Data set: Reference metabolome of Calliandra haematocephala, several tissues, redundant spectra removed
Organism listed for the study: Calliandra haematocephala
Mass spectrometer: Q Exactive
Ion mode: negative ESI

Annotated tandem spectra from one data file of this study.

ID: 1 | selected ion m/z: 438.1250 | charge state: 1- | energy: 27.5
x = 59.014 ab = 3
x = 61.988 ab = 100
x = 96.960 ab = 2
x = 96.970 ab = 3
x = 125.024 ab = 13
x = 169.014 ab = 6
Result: Precursor ion composition C16H24NO13-; no structure assigned.
Peak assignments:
- 125.024 = C6H5O3-
- 169.014 = C7H5O5-

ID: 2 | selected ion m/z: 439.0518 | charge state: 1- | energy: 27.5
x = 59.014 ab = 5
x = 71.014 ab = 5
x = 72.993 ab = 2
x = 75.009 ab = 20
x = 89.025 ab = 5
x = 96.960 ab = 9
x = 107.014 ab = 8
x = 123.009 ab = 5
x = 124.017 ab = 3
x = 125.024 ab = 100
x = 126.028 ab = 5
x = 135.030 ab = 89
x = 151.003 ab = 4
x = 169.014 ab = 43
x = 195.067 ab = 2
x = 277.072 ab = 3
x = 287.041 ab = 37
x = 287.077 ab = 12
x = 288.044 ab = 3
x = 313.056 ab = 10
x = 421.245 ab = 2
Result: Ion formula C18H15O13-; adduct and structure open.
Peak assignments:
- 59.014 = C2H3O2-
- 71.014 = C3H3O2-
- 75.009 = C2H3O3-
- 89.025 = C3H5O3-
- 125.024 = C6H5O3-
- 135.030 = C4H7O5-
- 169.014 = C7H5O5-
- 287.041 = C11H11O9-

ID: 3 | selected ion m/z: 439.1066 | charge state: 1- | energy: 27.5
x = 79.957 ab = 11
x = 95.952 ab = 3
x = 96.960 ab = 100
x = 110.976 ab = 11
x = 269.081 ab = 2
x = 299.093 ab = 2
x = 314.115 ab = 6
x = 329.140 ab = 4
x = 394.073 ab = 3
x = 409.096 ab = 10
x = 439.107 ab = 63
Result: C20H23O9S-; most likely C20H24O9S as [M-H]-. No structure assigned.
Peak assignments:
- 96.960 = HO4S-
- 110.976 = CH3O4S-
- 409.096 = C19H21O8S-
- 439.107 = precursor
Structure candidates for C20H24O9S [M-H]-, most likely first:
- COc1cc(CC2COC(c3ccc(O)c(OC)c3)C2COS(=O)(=O)O)ccc1O (in silico) (0.13)
- COc1cc(C2c3cc(O)c(OC)cc3CC(CO)C2COS(=O)(=O)O)ccc1O (0.05)
- none of these (0.82)

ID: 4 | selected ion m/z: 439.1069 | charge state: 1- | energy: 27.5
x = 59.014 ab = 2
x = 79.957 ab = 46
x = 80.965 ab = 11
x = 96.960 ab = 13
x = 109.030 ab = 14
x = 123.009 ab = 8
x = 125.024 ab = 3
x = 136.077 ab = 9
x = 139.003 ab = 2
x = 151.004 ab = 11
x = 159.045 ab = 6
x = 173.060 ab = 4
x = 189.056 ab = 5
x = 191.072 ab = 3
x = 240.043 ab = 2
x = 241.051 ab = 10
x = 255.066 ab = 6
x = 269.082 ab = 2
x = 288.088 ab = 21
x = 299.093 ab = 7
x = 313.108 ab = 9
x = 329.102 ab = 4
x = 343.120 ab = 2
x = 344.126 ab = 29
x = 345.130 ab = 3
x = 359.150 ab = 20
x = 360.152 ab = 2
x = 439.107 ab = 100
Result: C20H23O9S-; most likely C20H24O9S as [M-H]-. No structure assigned. Class: Aryltetralin lignans.
Peak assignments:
- 59.014 = C2H3O2-
- 80.965 = HO3S-
- 96.960 = HO4S-
- 109.030 = C6H5O2-
- 125.024 = C6H5O3-
- 159.045 = C10H7O2-
- 173.060 = C11H9O2-
- 189.056 = C11H9O3-
- 191.072 = C11H11O3-
- 241.051 = C14H9O4-
- 255.066 = C15H11O4-
- 269.082 = C16H13O4-
- 299.093 = C17H15O5-
- 313.108 = C18H17O5-
- 343.120 = C19H19O6-
- 344.126 = C19H20O6-•
- 359.150 = C20H23O6-
- 439.107 = precursor

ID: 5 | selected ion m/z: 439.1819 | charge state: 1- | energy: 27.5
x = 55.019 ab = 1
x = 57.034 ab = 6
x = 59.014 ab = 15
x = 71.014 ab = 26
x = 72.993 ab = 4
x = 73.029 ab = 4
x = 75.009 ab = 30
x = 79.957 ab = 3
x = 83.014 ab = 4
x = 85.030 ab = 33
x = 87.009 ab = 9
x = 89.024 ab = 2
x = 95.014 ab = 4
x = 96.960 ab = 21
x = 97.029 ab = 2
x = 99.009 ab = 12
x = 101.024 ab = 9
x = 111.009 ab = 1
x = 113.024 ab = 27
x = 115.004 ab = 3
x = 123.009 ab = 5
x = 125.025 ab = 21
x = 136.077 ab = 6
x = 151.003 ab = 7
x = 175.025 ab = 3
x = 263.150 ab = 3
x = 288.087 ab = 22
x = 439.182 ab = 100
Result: C18H31O12-; most likely C18H32O12 as [M-H]-. No structure assigned.
Peak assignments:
- 55.019 = C3H3O-
- 57.034 = C3H5O-
- 59.014 = C2H3O2-
- 71.014 = C3H3O2-
- 72.993 = C2HO3-
- 73.029 = C3H5O2-
- 75.009 = C2H3O3-
- 83.014 = C4H3O2-
- 85.030 = C4H5O2-
- 87.009 = C3H3O3-
- 89.024 = C3H5O3-
- 95.014 = C5H3O2-
- 97.029 = C5H5O2-
- 99.009 = C4H3O3-
- 101.024 = C4H5O3-
- 111.009 = C5H3O3-
- 113.024 = C5H5O3-
- 115.004 = C4H3O4-
- 125.025 = C6H5O3-
- 175.025 = C6H7O6-
- 263.150 = C12H23O6-
- 439.182 = precursor

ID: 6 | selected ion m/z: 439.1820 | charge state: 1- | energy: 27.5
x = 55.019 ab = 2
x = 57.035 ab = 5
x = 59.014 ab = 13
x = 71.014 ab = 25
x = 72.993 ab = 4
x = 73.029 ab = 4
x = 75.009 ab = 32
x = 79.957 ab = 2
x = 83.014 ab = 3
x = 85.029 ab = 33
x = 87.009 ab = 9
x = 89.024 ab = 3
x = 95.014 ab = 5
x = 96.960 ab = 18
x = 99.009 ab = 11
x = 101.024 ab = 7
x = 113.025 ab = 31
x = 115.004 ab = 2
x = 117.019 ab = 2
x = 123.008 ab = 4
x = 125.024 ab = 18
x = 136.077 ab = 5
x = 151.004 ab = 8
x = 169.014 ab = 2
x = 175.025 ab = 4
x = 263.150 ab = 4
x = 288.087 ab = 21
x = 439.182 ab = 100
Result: C18H31O12-; most likely C18H32O12 as [M-H]-. No structure assigned.
Peak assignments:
- 55.019 = C3H3O-
- 57.035 = C3H5O-
- 59.014 = C2H3O2-
- 71.014 = C3H3O2-
- 72.993 = C2HO3-
- 73.029 = C3H5O2-
- 75.009 = C2H3O3-
- 83.014 = C4H3O2-
- 85.029 = C4H5O2-
- 87.009 = C3H3O3-
- 89.024 = C3H5O3-
- 95.014 = C5H3O2-
- 99.009 = C4H3O3-
- 101.024 = C4H5O3-
- 113.025 = C5H5O3-
- 115.004 = C4H3O4-
- 117.019 = C4H5O4-
- 125.024 = C6H5O3-
- 169.014 = C7H5O5-
- 175.025 = C6H7O6-
- 263.150 = C12H23O6-
- 439.182 = precursor

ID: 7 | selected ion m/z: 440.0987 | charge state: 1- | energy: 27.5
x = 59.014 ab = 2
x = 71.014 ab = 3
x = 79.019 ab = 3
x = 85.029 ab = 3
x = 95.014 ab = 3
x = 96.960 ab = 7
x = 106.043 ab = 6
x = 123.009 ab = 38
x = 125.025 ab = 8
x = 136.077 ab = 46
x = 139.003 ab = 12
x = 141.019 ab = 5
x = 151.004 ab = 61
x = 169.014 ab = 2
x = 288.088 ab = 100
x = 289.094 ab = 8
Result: Ion formula C22H18NO9-; adduct and structure open.
Peak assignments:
- 125.025 = C6H5O3-
- 136.077 = C8H10NO-
- 141.019 = C6H5O4-
- 288.088 = C15H14NO5-

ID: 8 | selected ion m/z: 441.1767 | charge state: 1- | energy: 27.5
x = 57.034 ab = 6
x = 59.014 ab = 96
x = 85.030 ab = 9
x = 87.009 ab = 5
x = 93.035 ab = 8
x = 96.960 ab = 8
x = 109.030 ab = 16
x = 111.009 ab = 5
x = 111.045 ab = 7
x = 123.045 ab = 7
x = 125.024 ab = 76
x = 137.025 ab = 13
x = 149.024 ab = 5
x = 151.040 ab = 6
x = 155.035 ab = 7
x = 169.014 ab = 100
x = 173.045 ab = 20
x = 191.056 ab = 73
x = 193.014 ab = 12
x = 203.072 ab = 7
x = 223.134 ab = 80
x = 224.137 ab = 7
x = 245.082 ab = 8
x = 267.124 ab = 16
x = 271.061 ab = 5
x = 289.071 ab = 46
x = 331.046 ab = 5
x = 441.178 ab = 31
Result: C21H29O10-; most likely C21H30O10 as [M-H]-. No structure assigned.
Peak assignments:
- 57.034 = C3H5O-
- 59.014 = C2H3O2-
- 85.030 = C4H5O2-
- 87.009 = C3H3O3-
- 93.035 = C6H5O-
- 109.030 = C6H5O2-
- 111.009 = C5H3O3-
- 111.045 = C6H7O2-
- 123.045 = C7H7O2-
- 125.024 = C6H5O3-
- 137.025 = C7H5O3-
- 149.024 = C8H5O3-
- 151.040 = C8H7O3-
- 155.035 = C7H7O4-
- 169.014 = C7H5O5-
- 173.045 = C7H9O5-
- 191.056 = C7H11O6-
- 193.014 = C9H5O5-
- 203.072 = C12H11O3-
- 223.134 = C13H19O3-
- 245.082 = C14H13O4-
- 267.124 = C14H19O5-
- 441.178 = precursor

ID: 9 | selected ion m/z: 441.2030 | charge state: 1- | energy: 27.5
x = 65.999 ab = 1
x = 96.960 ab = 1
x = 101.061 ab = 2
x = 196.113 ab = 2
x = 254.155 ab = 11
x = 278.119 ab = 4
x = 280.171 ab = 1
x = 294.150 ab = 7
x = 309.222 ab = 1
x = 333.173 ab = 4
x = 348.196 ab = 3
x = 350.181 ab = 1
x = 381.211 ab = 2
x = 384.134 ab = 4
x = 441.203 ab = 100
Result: Level 4: C24H30N2O6 | [M-H]-.
Peak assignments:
- 65.999 = C3NO-
- 101.061 = C5H9O2-
- 196.113 = C14H14N-
- 254.155 = C17H20NO-
- 278.119 = C18H16NO2-
- 280.171 = C19H22NO-
- 294.150 = C19H20NO2-
- 309.222 = C22H29O-
- 333.173 = C22H23NO2-•
- 384.134 = C20H20N2O6-•
- 441.203 = precursor

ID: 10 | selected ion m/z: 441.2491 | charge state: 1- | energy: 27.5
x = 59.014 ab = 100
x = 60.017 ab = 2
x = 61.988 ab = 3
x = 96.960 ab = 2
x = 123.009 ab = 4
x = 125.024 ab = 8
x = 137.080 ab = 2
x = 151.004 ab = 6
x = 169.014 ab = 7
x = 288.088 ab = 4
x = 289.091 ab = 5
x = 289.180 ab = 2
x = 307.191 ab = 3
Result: Ion formula C23H37O8-; adduct and structure open.
Peak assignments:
- 59.014 = C2H3O2-
- 125.024 = C6H5O3-
- 169.014 = C7H5O5-

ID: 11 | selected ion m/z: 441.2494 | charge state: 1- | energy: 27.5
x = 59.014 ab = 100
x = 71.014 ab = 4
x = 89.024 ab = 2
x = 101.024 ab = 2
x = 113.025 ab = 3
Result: Ion formula C23H37O8-; adduct and structure open.
Peak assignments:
- 59.014 = C2H3O2-
- 71.014 = C3H3O2-

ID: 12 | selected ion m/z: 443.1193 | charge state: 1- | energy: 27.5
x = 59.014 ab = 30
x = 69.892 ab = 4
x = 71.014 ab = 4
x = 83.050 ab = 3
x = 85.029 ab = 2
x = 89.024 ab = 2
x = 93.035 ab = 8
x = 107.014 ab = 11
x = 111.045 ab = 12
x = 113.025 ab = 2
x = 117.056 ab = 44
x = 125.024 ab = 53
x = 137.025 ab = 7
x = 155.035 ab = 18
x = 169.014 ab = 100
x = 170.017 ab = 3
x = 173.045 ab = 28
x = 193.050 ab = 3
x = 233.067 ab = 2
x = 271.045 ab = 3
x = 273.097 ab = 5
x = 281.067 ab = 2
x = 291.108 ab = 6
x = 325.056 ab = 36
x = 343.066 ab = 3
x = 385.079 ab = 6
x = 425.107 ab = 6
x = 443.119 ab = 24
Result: C19H23O12-; most likely C19H24O12 as [M-H]-. No structure assigned.
Peak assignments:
- 59.014 = C2H3O2-
- 71.014 = C3H3O2-
- 93.035 = C6H5O-
- 111.045 = C6H7O2-
- 117.056 = C5H9O3-
- 125.024 = C6H5O3-
- 137.025 = C7H5O3-
- 155.035 = C7H7O4-
- 169.014 = C7H5O5-
- 173.045 = C7H9O5-
- 291.108 = C12H19O8-
- 325.056 = C14H13O9-
- 385.079 = C16H17O11-
- 443.119 = precursor

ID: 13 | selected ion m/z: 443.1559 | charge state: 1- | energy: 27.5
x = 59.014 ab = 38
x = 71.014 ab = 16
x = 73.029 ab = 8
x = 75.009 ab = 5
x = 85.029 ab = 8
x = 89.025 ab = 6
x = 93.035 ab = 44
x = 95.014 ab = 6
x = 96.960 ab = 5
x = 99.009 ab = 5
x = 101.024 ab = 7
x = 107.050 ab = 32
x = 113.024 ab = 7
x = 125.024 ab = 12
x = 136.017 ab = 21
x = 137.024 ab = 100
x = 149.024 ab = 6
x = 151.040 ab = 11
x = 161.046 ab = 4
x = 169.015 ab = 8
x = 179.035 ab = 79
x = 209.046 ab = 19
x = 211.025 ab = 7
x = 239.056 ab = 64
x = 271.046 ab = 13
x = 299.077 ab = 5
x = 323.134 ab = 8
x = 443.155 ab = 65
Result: C20H27O11-; most likely C20H28O11 as [M-H]-. No structure assigned.
Peak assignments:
- 59.014 = C2H3O2-
- 71.014 = C3H3O2-
- 73.029 = C3H5O2-
- 75.009 = C2H3O3-
- 85.029 = C4H5O2-
- 89.025 = C3H5O3-
- 93.035 = C6H5O-
- 95.014 = C5H3O2-
- 99.009 = C4H3O3-
- 101.024 = C4H5O3-
- 107.050 = C7H7O-
- 113.024 = C5H5O3-
- 125.024 = C6H5O3-
- 136.017 = C7H4O3-•
- 137.024 = C7H5O3-
- 149.024 = C8H5O3-
- 151.040 = C8H7O3-
- 161.046 = C6H9O5-
- 169.015 = C7H5O5-
- 179.035 = C9H7O4-
- 209.046 = C10H9O5-
- 211.025 = C9H7O6-
- 239.056 = C11H11O6-
- 271.046 = C11H11O8-
- 299.077 = C13H15O8-
- 443.155 = precursor

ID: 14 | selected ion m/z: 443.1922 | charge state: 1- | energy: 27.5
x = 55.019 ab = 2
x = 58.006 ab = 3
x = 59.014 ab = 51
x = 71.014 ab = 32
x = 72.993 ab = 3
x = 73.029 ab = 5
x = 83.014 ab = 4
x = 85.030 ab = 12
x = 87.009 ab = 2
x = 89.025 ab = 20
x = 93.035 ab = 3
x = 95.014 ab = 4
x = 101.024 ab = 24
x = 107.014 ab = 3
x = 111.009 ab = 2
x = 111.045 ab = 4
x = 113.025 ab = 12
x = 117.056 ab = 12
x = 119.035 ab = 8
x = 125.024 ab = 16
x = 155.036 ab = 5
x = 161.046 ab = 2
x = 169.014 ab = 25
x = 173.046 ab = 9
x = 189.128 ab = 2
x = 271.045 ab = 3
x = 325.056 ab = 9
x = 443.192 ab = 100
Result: C21H31O10-; most likely C21H32O10 as [M-H]-. No structure assigned.
Peak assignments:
- 55.019 = C3H3O-
- 59.014 = C2H3O2-
- 71.014 = C3H3O2-
- 72.993 = C2HO3-
- 73.029 = C3H5O2-
- 83.014 = C4H3O2-
- 85.030 = C4H5O2-
- 89.025 = C3H5O3-
- 93.035 = C6H5O-
- 95.014 = C5H3O2-
- 101.024 = C4H5O3-
- 111.009 = C5H3O3-
- 111.045 = C6H7O2-
- 113.025 = C5H5O3-
- 117.056 = C5H9O3-
- 119.035 = C4H7O4-
- 125.024 = C6H5O3-
- 155.036 = C7H7O4-
- 169.014 = C7H5O5-
- 173.046 = C7H9O5-
- 443.192 = precursor
Structure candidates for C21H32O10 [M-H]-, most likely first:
- dihydrophaseic acid 4-O-glucoside, CC(C=CC1(O)C2(C)COC1(C)CC(OC1OC(CO)C(O)C(O)C1O)C2)=CC(=O)O (0.15)
- none of these (0.85)

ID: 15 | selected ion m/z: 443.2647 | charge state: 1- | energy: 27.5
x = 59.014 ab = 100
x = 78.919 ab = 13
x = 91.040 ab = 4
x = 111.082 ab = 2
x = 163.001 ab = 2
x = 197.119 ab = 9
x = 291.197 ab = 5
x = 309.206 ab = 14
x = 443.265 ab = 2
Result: Ion formula C23H39O8-; adduct and structure open.
Peak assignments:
- 59.014 = C2H3O2-
- 91.040 = C3H7O3-
- 197.119 = C11H17O3-
- 291.197 = C18H27O3-
- 443.265 = precursor

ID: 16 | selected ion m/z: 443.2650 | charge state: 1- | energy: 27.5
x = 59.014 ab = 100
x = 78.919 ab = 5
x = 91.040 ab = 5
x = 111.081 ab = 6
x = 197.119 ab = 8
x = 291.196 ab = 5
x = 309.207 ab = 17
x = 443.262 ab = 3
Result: Ion formula C23H39O8-; adduct and structure open.
Peak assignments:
- 59.014 = C2H3O2-
- 91.040 = C3H7O3-
- 111.081 = C7H11O-
- 197.119 = C11H17O3-
- 309.207 = C18H29O4-
- 443.262 = precursor

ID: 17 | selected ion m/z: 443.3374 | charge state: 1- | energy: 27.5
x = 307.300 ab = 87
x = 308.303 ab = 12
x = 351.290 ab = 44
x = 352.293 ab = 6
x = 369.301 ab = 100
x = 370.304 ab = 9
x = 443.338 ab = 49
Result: Ion formula C25H47O6-; adduct and structure open.
Peak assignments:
- 307.300 = C21H39O-
- 351.290 = C22H39O3-
- 369.301 = C22H41O4-
- 443.338 = precursor

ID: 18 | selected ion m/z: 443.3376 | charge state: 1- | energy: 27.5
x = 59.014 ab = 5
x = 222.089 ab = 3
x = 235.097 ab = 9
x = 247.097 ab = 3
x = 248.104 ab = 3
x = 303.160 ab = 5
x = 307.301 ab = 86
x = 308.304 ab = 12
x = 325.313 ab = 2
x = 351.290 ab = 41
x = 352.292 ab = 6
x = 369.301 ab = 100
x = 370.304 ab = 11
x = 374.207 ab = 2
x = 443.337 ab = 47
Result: Ion formula C25H47O6-; adduct and structure open.
Peak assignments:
- 59.014 = C2H3O2-
- 307.301 = C21H39O-
- 351.290 = C22H39O3-
- 369.301 = C22H41O4-
- 443.337 = precursor

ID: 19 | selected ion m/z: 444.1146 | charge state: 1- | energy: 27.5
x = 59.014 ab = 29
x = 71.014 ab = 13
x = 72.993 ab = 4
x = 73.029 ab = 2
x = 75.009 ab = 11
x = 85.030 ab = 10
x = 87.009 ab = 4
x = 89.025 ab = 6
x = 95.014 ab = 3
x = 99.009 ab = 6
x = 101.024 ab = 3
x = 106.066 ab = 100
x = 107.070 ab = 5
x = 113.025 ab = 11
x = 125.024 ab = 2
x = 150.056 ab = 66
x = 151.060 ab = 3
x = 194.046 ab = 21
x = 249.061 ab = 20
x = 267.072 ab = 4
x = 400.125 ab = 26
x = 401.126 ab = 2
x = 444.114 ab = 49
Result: Ion formula C18H22NO12-; adduct and structure open.
Peak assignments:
- 59.014 = C2H3O2-
- 71.014 = C3H3O2-
- 72.993 = C2HO3-
- 75.009 = C2H3O3-
- 85.030 = C4H5O2-
- 87.009 = C3H3O3-
- 89.025 = C3H5O3-
- 99.009 = C4H3O3-
- 106.066 = C7H8N-
- 113.025 = C5H5O3-
- 150.056 = C8H8NO2-
- 194.046 = C9H8NO4-
- 249.061 = C9H13O8-
- 400.125 = C17H22NO10-
- 444.114 = precursor

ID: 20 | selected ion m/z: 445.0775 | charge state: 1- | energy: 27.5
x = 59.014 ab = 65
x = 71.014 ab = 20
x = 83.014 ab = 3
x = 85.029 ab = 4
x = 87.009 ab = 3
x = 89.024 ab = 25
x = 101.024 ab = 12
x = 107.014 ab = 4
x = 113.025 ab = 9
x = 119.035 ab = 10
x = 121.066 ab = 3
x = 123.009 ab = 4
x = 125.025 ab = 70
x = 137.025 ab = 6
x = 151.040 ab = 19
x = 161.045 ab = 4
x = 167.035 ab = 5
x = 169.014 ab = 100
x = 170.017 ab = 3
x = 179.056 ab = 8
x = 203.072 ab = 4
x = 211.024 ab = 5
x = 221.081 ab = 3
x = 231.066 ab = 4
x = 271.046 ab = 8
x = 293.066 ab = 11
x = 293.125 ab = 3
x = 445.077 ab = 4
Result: Best ion formula, uncertain: C21H17O11-.
Peak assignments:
- 59.014 = C2H3O2-
- 71.014 = C3H3O2-
- 89.024 = C3H5O3-
- 101.024 = C4H5O3-
- 113.025 = C5H5O3-
- 119.035 = C4H7O4-
- 125.025 = C6H5O3-
- 137.025 = C7H5O3-
- 151.040 = C8H7O3-
- 161.045 = C6H9O5-
- 167.035 = C8H7O4-
- 169.014 = C7H5O5-
- 203.072 = C12H11O3-
- 211.024 = C9H7O6-
- 271.046 = C11H11O8-
- 445.077 = precursor
Structure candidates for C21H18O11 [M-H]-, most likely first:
- O=C(OC1C2CC(O)=CC(O)=C2OC1c1cc(O)c(O)c(O)c1)c1cc(O)c(O)c(O)c1 (0.21)
- none of these (0.79)

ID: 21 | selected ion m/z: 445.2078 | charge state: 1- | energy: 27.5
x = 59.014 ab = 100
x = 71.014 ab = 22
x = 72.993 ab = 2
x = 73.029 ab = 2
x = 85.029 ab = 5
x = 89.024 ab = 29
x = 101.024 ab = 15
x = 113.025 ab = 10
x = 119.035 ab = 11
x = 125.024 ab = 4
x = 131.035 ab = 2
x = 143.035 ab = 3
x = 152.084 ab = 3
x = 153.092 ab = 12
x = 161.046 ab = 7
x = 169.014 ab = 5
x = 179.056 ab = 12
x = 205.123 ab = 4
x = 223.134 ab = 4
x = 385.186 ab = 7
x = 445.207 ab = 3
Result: C21H33O10-; most likely C21H34O10 as [M-H]-. No structure assigned.
Peak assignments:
- 59.014 = C2H3O2-
- 71.014 = C3H3O2-
- 85.029 = C4H5O2-
- 89.024 = C3H5O3-
- 101.024 = C4H5O3-
- 113.025 = C5H5O3-
- 119.035 = C4H7O4-
- 125.024 = C6H5O3-
- 153.092 = C9H13O2-
- 161.046 = C6H9O5-
- 169.014 = C7H5O5-
- 179.056 = C6H11O6-
- 205.123 = C13H17O2-
- 223.134 = C13H19O3-
- 385.186 = C19H29O8-
- 445.207 = precursor
Structure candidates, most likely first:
- CC(C=CC1(O)C(C)(C)CC(OC2OC(CO)C(O)C(O)C2O)CC1(C)O)=CC(=O)O as [M-H]- (0.05)
- CC(=O)C=CC=C1C(C)(C)CC(OC2OC(CO)C(O)C(O)C2O)CC1(C)O as [M+HCOO]- (0.04)
- CC(=CCC(COC1OC(CO)C(O)C(O)C1O)C(C)C(=O)O)CC1CC(C)C(=O)O1 as [M-H]- (0.03)
- none of these (0.88)

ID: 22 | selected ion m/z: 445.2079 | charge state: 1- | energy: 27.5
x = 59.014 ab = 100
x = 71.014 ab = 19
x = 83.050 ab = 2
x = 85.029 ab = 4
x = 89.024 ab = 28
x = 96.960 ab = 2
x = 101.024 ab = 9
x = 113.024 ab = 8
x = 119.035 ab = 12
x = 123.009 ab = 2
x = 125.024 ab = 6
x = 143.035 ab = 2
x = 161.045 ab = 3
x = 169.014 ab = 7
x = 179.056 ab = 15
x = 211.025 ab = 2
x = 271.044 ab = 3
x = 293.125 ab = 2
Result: C21H33O10-; most likely C21H34O10 as [M-H]-. No structure assigned.
Peak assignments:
- 59.014 = C2H3O2-
- 71.014 = C3H3O2-
- 89.024 = C3H5O3-
- 101.024 = C4H5O3-
- 113.024 = C5H5O3-
- 119.035 = C4H7O4-
- 125.024 = C6H5O3-
- 169.014 = C7H5O5-
- 179.056 = C6H11O6-
Structure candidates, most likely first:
- CC(C=CC1(O)C(C)(C)CC(OC2OC(CO)C(O)C(O)C2O)CC1(C)O)=CC(=O)O as [M-H]- (0.05)
- CC(=O)C=CC=C1C(C)(C)CC(OC2OC(CO)C(O)C(O)C2O)CC1(C)O as [M+HCOO]- (0.04)
- CC(=CCC(COC1OC(CO)C(O)C(O)C1O)C(C)C(=O)O)CC1CC(C)C(=O)O1 as [M-H]- (0.03)
- none of these (0.88)
